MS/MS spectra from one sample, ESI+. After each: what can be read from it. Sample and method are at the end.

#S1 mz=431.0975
287.054 15 C15H11O6+
299.054 100 C16H11O6+
300.058 20
313.069 17 C17H13O6+
325.070 20 C18H13O6+
327.049 20 C17H11O7+
329.065 42 C17H13O7+
339.093 29
353.066 17 C19H13O7+ loss of C2H6O3
367.081 25 C20H15O7+ loss of CH2O2 + H2O
379.081 34
395.076 54 C21H15O8+ loss of 2 H2O
396.080 17
413.086 30 C21H17O9+ loss of H2O
Ion formula C21H19O10+; adduct and structure open. Class: Flavonoids. May be an in-source fragment. Retention time: 188 s.

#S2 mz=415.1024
283.060 8 C16H11O5+
299.054 36 C16H11O6+
300.058 9
311.054 8 C17H11O6+
313.069 4 C17H13O6+
327.049 6 C17H11O7+ loss of C4H8O2
329.065 100 C17H13O7+ loss of C4H6O2
330.069 22
353.065 13 C19H13O7+ loss of C2H6O2
369.097 9 C20H17O7+ loss of CH2O2
379.081 9 C21H15O7+ loss of 2 H2O
397.092 32 C21H17O8+ loss of H2O
398.095 9
415.102 7 precursor
Ion formula C21H19O9+; adduct and structure open. Class: Flavonoids. Retention time: 190 s.

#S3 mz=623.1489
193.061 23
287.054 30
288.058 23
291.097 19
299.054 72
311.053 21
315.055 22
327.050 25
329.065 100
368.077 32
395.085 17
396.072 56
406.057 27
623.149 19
Not annotated. Retention time: 191 s.

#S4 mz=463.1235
138.057 36
139.039 64 C7H7O3+
166.050 77
299.054 100 C16H11O6+
300.058 23
303.055 17
313.070 19 C17H13O6+
325.076 17 C11H17O11+
329.065 23 C17H13O7+
339.093 39
367.082 31 C20H15O7+ loss of C2H8O4
395.076 67 C21H15O8+ loss of CH8O3
396.080 21
413.086 54 C21H17O9+ loss of CH6O2
Ion formula C22H23O11+; adduct and structure open. Retention time: 192 s.

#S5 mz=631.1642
85.029 17 C4H5O2+
287.058 11
299.059 12 C7H16NaO11+
321.042 14 C9H14NaO11+
333.043 22 C10H14NaO11+
349.038 17 C10H14NaO12+
351.054 18
381.064 12 C11H18NaO13+
435.067 23 C21H16NaO9+
436.078 8 C21H17NaO9+•
453.079 75 C21H18NaO10+
454.082 24
599.137 33 C27H28NaO14+ loss of CH4O
631.163 100 precursor
C28H32NaO15+; most likely C28H32O15 as [M+Na]+. No structure assigned. Retention time: 192 s.

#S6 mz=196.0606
113.964 13
122.060 8 C7H8NO+ loss of C2H2O3
123.044 6 C7H7O2+ loss of C2H3NO2
131.974 6
137.047 6
139.063 6
140.071 38 C7H10NO2+ loss of C2O2
150.055 79 C8H8NO2+ loss of CH2O2
151.059 7
178.050 100 C9H8NO3+ loss of H2O
179.053 11
196.060 25 precursor
C9H10NO4+; most likely C9H9NO4 as [M+H]+. No structure assigned. Retention time: 194 s.
Ranked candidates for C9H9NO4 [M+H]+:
- 2-Hydroxy-7-methoxy-2H-1,4-benzoxazin-3(4H)-one, COc1ccc2c(c1)OC(O)C(=O)N2 (42%)
- other (58%)

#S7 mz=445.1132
87.044 10 C4H7O2+
101.060 8 C5H9O2+
119.070 6 C5H11O3+
299.054 11 C16H11O6+
313.075 7
327.013 5
327.050 100 C17H11O7+
328.053 24
353.029 5
Ion formula C22H21O10+; adduct and structure open. This ion alone may not settle the call. Retention time: 195 s.

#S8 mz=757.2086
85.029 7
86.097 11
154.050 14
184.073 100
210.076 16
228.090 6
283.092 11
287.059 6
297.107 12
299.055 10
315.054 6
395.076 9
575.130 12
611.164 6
Unassigned. Retention time: 199 s.

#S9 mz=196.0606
95.049 4 C6H7O+
109.101 17
113.964 15
122.060 8 C7H8NO+ loss of C2H2O3
123.044 7 C7H7O2+ loss of C2H3NO2
131.974 7
137.047 6
139.063 6
140.071 34 C7H10NO2+ loss of C2O2
150.055 80 C8H8NO2+ loss of CH2O2
151.058 9
178.050 100 C9H8NO3+ loss of H2O
179.053 13
196.060 25 precursor
C9H10NO4+; most likely C9H9NO4 as [M+H]+. No structure assigned. Retention time: 200 s.
Ranked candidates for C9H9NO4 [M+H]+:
- 2-Hydroxy-7-methoxy-2H-1,4-benzoxazin-3(4H)-one, COc1ccc2c(c1)OC(O)C(=O)N2 (42%)
- other (58%)

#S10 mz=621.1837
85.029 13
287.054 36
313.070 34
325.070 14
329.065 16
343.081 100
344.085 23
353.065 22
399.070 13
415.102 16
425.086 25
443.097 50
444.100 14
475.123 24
Not annotated. Retention time: 202 s.

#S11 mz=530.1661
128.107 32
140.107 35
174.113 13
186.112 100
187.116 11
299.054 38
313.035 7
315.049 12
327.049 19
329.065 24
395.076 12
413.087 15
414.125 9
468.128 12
Unassigned. Retention time: 205 s.

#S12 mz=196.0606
95.049 4 C6H7O+
113.964 14
122.060 8 C7H8NO+ loss of C2H2O3
123.044 6 C7H7O2+ loss of C2H3NO2
131.974 7
137.047 5
139.063 5
140.071 35 C7H10NO2+ loss of C2O2
150.055 78 C8H8NO2+ loss of CH2O2
151.059 7
178.050 100 C9H8NO3+ loss of H2O
179.053 13
196.060 22 precursor
Ion formula C9H10NO4+; adduct and structure open. Retention time: 206 s.

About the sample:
Species: Zea mays
Acquired on: Q-Exactive
Preparation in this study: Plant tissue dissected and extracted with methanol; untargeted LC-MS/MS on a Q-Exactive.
Treatment: untreated control
Material: corn plant tissue
Extract: methanol
Project: Corn-Bacillus Interaction V
